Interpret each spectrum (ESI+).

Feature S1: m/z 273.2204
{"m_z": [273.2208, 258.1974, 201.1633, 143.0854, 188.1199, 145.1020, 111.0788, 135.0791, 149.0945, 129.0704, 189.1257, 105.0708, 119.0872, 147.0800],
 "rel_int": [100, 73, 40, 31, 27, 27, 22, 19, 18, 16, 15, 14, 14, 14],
 "assignment": ["precursor", "", "C15H21+ (loss of C4H8O)", "C11H11+", "", "C11H13+", "C7H11O+", "C9H11O+", "C10H13O+", "C10H9+", "C13H17O+ (loss of C6H12)", "C8H9+", "C9H11+", "C10H11O+"]}
Call: The ion is C19H29O+. Estimated probability 0.99. RT 8.2 min.

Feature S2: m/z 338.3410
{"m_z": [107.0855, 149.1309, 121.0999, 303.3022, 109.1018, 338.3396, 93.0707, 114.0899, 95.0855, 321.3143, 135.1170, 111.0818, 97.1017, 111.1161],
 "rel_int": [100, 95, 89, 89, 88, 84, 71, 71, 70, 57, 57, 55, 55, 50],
 "assignment": ["C8H11+", "C11H17+", "C9H13+", "C22H39+ (loss of H2O + NH3)", "C8H13+", "precursor", "C7H9+", "C6H12NO+", "C7H11+", "C22H41O+ (loss of NH3)", "C10H15+", "C7H11O+", "C7H13+", "C8H15+"]}
Call: Level 3: C22H43NO | [M+H]+ | FA 22:1 amide or isomer. Belongs to fatty acid amide. RT 9.5 min.

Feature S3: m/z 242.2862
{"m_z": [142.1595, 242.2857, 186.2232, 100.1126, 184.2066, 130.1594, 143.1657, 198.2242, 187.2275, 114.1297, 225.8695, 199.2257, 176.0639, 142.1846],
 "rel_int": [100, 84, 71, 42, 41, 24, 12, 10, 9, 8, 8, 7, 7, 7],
 "assignment": ["C9H20N+", "precursor", "C12H28N+ (loss of C4H8)", "C6H14N+", "C12H26N+ (loss of C4H10)", "C8H20N+", "", "", "", "C7H16N+", "", "", "", ""]}
Call: C16H36N, seen as [M]+; assigned to Tetrabutylammonium, CCCC[N+](CCCC)(CCCC)CCCC. Class: Organonitrogen compounds. Estimated probability 0.91. RT 14.0 min.
Candidates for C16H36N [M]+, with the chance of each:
- 0.91 Tetrabutylammonium, CCCC[N+](CCCC)(CCCC)CCCC
- 0.09 none of these

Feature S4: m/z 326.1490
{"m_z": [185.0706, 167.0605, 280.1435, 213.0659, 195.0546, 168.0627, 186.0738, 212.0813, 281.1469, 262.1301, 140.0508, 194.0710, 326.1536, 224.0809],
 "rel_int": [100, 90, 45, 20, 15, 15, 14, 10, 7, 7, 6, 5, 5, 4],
 "assignment": ["C11H9N2O+", "C11H7N2+", "C17H18N3O+ (loss of CH2O2)", "C12H9N2O2+", "C12H7N2O+", "", "", "C12H10N3O+", "", "", "C10H6N+", "C12H8N3+", "precursor", "C13H10N3O+"]}
Call: Ion C18H20N3O3+, likely [M+H]+ of C18H19N3O3; structure open. Estimated probability 0.98. RT 6.0 min.
Candidates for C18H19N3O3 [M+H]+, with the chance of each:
- 0.12 CCC(C)C(NC(=O)c1cc2c(cn1)[nH]c1ccccc12)C(=O)O
- 0.09 CCC(C)C(NC(=O)c1nccc2c1[nH]c1ccccc12)C(=O)O (in silico)
- 0.05 CC(C)CC(NC(=O)c1cc2c(cn1)[nH]c1ccccc12)C(=O)O
- 0.74 none of these

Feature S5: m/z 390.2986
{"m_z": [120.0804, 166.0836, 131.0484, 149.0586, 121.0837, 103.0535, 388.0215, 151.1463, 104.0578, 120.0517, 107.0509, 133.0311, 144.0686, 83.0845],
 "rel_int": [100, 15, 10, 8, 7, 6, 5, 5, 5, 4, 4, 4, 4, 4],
 "assignment": ["C8H10N+", "", "C9H7O+", "C9H9O2+", "", "C8H7+", "", "", "", "", "C7H7O+", "", "", ""]}
Call: Formula C24H39NO3, ion [M+H]+. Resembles Phe-C15:0 (c1ccc(CC(NC(=O)CCCCCCCCCCCCCC)C(=O)O)cc1) but not peak for peak; possibly an isomer. Chain, branch and double-bond positions are not determined. RT 8.1 min.

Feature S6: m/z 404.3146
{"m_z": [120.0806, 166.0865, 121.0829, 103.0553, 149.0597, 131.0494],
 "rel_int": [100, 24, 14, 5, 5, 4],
 "assignment": ["C8H10N+", "C9H12NO2+", "", "C8H7+", "C9H9O2+", "C9H7O+"]}
Call: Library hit: Phe-C16:0; C25H41NO3; [M+H]+; CCCCCCCCCCCCCCCC(=O)NC(Cc1ccccc1)C(=O)O. Ambiguous: FA 16:0 amide of phenylalanine fits too. RT 8.4 min.

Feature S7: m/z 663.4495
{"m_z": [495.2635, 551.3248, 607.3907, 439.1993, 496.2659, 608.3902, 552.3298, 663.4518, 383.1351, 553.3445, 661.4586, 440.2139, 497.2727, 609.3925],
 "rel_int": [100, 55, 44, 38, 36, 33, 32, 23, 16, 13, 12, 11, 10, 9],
 "assignment": ["C30H40O4P+", "C34H48O4P+", "C38H56O4P+ (loss of C4H8)", "C26H32O4P+", "", "", "", "precursor", "", "", "", "", "", ""]}
Call: [M+H]+ of C42H63O4P. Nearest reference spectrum Tris(2,4-di-tert-butylphenyl)phosphate, CC(C)(C)c1ccc(OP(=O)(Oc2ccc(C(C)(C)C)cc2C(C)(C)C)Oc2ccc(C(C)(C)C)cc2C(C)(C)C)c(C(C)(C)C)c1; the fit is partial, so an isomer is as likely. Class: Organic acids and derivatives > Organic phosphoric acids and derivatives. RT 11.6 min.

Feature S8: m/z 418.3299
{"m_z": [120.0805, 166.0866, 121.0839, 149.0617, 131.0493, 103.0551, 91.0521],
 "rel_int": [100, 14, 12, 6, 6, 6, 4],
 "assignment": ["C8H10N+", "C9H12NO2+", "", "C9H9O2+", "C9H7O+", "C8H7+", ""]}
Call: [M+H]+ of C26H43NO3. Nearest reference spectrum Phe-C17:0, CCCCCCCCCCCCCCCCC(=O)NC(Cc1ccccc1)C(=O)O; the fit is partial, so an isomer is as likely. Branching and double-bond position are not determined by this spectrum. RT 8.7 min.

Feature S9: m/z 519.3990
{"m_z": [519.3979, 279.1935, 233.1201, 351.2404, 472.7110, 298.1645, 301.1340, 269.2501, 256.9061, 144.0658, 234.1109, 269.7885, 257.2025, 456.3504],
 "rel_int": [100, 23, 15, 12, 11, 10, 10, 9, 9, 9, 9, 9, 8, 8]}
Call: Unassigned. RT 9.3 min.

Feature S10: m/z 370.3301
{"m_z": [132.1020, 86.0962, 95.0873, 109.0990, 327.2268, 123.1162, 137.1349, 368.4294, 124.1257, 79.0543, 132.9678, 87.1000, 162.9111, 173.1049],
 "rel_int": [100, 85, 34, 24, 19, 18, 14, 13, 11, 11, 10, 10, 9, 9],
 "assignment": ["C6H14NO2+", "C5H12N+", "C7H11+", "", "", "C9H15+", "", "", "", "C6H7+", "", "", "", ""]}
Call: The ion is C22H44NO3+. Estimated probability 0.99. RT 8.4 min.

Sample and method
Source given for the study: environmental samples
Instrument: maXis
Preparation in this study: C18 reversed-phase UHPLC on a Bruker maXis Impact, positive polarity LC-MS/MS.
Material: bacterial isolate
Setting: cave
Data set: Cave Bacteria Metabolic Profiling
Tags: Cave Bacteria
